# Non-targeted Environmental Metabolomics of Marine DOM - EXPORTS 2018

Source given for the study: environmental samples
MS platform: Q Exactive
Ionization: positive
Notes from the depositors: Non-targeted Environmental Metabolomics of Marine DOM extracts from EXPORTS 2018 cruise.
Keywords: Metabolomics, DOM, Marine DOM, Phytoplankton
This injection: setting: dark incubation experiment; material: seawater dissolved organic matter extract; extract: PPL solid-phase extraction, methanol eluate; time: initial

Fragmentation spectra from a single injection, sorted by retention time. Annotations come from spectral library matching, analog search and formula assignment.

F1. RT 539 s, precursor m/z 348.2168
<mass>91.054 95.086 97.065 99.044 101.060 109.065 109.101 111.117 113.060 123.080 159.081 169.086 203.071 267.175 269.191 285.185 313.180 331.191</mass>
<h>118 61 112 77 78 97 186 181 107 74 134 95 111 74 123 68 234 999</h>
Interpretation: Assigned ions: 331.191 C20H27O4+, 313.180 C20H25O3+, 269.191 C19H25O+, 159.081 C11H11O+, 111.117 C8H15+, 109.101 C8H13+. Ion C20H30NO4+, likely [M+NH4]+ of C20H26O4; structure open.

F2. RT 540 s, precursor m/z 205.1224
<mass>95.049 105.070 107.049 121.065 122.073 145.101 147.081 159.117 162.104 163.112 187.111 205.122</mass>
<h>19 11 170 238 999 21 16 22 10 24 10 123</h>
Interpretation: Composition C13H17O2+; not identified further.

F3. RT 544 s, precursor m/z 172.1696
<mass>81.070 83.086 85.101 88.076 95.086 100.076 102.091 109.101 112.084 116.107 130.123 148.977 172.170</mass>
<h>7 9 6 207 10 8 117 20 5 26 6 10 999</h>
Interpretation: Fragments: 116.107 C6H14NO+, 109.101 C8H13+, 102.091 C5H12NO+, 88.076 C4H10NO+. Ion C10H22NO+, likely [M+H]+ of C10H21NO; structure open.
Possible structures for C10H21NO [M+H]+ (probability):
  Decanamide, CCCCCCCCCC(N)=O, p=0.20
  something else, p=0.80

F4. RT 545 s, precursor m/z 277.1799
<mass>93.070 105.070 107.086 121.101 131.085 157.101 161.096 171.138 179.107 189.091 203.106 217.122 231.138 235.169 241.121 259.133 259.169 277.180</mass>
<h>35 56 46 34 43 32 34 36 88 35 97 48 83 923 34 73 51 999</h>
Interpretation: Composition C17H25O3+; not identified further.

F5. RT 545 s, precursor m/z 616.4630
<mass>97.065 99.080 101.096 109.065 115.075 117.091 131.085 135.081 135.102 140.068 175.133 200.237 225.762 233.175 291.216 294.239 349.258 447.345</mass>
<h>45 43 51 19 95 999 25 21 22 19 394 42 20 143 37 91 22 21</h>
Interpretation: [M+NH4]+ of C30H62O11: PPG (10), CC(O)COC(C)COC(C)COC(C)COC(C)COC(C)COC(C)COC(C)COC(C)COC(C)CO, or an isomer much like it. Likely class: Organooxygen compounds.
Possible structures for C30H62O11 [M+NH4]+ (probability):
  PPG (10), CC(O)COC(C)COC(C)COC(C)COC(C)COC(C)COC(C)COC(C)COC(C)COC(C)CO, p=0.47
  CC(O)COC(C)COC(C)COC(C)COC(C)COCC(C)OCC(C)OCC(C)OCC(C)OCC(C)O, p=0.10
  something else, p=0.43

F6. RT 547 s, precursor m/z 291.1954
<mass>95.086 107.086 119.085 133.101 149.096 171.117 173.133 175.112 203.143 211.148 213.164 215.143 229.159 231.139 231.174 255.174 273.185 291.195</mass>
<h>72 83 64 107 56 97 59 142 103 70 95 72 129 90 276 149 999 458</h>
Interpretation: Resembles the [M+H]+ spectrum of androstanedione (CC12CCC3C(CCC4CC(=O)CCC43C)C1CCC2=O, m/z 289.2162); the precursor differs by +O -CH2. So [M+H]+ of C18H26O3. The link is tentative.

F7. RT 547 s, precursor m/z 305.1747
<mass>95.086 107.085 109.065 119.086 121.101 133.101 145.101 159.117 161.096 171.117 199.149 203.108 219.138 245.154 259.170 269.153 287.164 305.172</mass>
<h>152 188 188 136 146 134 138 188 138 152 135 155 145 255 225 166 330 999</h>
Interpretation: No annotation.

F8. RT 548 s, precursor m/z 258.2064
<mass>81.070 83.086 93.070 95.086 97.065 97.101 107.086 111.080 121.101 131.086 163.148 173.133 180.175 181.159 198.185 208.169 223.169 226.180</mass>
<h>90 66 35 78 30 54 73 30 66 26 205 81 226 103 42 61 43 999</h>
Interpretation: Composition C14H28NO3+; not identified further.

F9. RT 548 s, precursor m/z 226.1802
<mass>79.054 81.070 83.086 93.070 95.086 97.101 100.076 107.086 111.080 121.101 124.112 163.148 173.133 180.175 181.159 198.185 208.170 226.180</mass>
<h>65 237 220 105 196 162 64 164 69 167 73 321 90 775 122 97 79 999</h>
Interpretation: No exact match. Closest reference: Brassylic acid, O=C(O)CCCCCCCCCCCC(=O)O ([M+H-H2O]+ 227.1642), shifted by -0.9840 (+HN -O). Ion formula C13H24NO2+. Probably O replaced by NH (such as acid to amide); the site is not known. The scaffold is a hypothesis. May be an in-source fragment of F8.

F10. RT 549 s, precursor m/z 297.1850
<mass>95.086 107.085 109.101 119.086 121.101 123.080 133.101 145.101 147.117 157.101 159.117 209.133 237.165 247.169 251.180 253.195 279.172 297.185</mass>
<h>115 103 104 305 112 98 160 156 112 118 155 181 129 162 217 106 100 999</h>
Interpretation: Fragments: 251.180 C19H23+, 209.133 C16H17+, 119.086 C9H11+. Composition C20H25O2+; not identified further.

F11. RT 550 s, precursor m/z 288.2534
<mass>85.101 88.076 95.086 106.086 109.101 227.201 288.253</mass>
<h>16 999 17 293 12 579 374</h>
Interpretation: Fragments: 227.201 C14H27O2+, 106.086 C4H12NO2+, 88.076 C4H10NO+. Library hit: Lauryl diethanolamide; C16H33NO3; [M+H]+; CCCCCCCCCCCC(=O)N(CCO)CCO. Branching and double-bond position are not determined by this spectrum.

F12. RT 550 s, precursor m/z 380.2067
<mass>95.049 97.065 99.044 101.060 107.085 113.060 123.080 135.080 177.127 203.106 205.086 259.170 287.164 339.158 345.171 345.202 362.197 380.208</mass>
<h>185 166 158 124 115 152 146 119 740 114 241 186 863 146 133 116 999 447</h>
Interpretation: Main product ions: 362.197 C20H28NO5+, 287.164 C18H23O3+. Composition C20H30NO6+; not identified further.

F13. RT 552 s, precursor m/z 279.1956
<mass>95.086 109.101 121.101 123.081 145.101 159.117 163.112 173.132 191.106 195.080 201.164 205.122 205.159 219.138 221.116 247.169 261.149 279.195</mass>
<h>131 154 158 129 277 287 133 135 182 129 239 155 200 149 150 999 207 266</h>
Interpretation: Composition C17H27O3+; not identified further.

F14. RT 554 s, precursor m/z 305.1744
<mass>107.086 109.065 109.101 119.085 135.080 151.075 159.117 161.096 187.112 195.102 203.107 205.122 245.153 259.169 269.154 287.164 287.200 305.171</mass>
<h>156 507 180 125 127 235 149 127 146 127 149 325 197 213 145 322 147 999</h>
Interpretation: No annotation.

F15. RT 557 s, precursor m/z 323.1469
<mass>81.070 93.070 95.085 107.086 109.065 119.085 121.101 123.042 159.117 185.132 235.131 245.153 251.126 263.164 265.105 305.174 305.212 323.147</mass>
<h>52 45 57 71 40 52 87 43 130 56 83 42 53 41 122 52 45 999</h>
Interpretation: Ion C15H24NaO6+, likely [M+Na]+ of C15H24O6; structure open.

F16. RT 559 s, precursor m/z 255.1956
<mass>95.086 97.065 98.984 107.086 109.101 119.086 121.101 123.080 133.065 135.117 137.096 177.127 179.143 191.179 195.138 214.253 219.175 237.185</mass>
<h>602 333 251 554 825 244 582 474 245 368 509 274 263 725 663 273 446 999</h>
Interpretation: Composition C15H27O3+; not identified further.

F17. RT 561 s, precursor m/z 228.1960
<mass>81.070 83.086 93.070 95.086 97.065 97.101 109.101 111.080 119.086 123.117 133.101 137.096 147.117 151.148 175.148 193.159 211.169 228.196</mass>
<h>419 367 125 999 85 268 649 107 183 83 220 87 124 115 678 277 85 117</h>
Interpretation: Composition C13H26NO2+; not identified further.

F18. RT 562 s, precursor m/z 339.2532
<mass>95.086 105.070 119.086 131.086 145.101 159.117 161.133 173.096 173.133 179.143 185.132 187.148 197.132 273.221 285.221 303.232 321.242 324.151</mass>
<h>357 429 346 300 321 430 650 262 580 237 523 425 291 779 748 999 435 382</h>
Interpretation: Main product ions: 303.232 C20H31O2+, 285.221 C20H29O+, 273.221 C19H29O+, 185.132 C14H17+, 173.133 C13H17+, 161.133 C12H17+. Composition C20H35O4+; not identified further.

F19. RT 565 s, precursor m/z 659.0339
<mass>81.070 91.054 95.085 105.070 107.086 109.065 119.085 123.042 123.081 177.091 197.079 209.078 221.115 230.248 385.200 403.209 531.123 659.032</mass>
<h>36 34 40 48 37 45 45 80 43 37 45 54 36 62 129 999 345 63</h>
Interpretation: Not annotated.

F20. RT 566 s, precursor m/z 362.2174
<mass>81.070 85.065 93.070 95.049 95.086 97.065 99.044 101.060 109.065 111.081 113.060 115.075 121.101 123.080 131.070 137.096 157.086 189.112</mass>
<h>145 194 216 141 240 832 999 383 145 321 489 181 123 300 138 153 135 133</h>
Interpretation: Peaks explained: 113.060 C6H9O2+, 111.081 C7H11O+, 101.060 C5H9O2+, 99.044 C5H7O2+, 97.065 C6H9O+, 95.086 C7H11+. Composition C17H32NO7+; not identified further.

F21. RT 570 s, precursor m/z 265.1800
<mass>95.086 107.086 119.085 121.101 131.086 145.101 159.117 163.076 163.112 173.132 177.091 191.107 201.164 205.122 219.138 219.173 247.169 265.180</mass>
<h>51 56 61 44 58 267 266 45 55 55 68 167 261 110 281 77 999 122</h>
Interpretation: Fragment formulas: 247.169 C16H23O2+, 219.138 C14H19O2+, 159.117 C12H15+, 145.101 C11H13+. Composition C16H25O3+; not identified further.

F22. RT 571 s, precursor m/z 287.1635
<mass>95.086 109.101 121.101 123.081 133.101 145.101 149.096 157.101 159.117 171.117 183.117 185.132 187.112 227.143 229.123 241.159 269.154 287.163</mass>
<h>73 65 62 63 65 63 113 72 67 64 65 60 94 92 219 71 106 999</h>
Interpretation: Not annotated.

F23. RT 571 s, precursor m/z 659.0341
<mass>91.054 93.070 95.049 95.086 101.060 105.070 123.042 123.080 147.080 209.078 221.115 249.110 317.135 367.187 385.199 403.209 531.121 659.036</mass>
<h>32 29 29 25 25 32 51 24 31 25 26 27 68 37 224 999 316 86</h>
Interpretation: Not annotated.

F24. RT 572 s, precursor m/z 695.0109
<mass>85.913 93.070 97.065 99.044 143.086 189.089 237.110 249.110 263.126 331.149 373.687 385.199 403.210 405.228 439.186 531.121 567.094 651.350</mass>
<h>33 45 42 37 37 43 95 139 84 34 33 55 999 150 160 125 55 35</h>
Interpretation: Unassigned.

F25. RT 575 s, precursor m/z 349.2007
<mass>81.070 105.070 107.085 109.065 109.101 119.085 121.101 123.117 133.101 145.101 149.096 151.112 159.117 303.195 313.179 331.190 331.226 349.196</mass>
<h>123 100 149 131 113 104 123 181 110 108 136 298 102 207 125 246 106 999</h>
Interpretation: No confident match or formula.

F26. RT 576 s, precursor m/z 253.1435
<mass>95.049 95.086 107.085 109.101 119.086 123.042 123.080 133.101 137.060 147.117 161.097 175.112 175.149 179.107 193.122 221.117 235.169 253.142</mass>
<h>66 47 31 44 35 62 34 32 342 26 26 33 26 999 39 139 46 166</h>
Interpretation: Fragments: 179.107 C11H15O2+, 137.060 C8H9O2+. Ion C14H21O4+, likely [M+H]+ of C14H20O4; structure open.

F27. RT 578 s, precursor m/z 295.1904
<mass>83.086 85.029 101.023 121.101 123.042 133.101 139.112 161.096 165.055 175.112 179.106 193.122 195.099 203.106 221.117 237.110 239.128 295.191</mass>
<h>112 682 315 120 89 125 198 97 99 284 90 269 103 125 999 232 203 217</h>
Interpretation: Ion C17H27O4+, likely [M+H]+ of C17H26O4; structure open.

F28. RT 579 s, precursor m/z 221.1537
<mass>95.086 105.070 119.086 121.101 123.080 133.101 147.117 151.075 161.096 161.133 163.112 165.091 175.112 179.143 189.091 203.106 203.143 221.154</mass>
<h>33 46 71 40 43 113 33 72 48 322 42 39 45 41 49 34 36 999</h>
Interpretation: Composition C14H21O2+; not identified further.

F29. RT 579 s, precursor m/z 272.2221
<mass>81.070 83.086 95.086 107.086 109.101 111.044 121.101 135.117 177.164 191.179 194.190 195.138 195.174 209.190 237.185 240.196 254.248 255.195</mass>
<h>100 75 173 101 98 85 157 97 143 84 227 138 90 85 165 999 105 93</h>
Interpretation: Composition C15H30NO3+; not identified further.
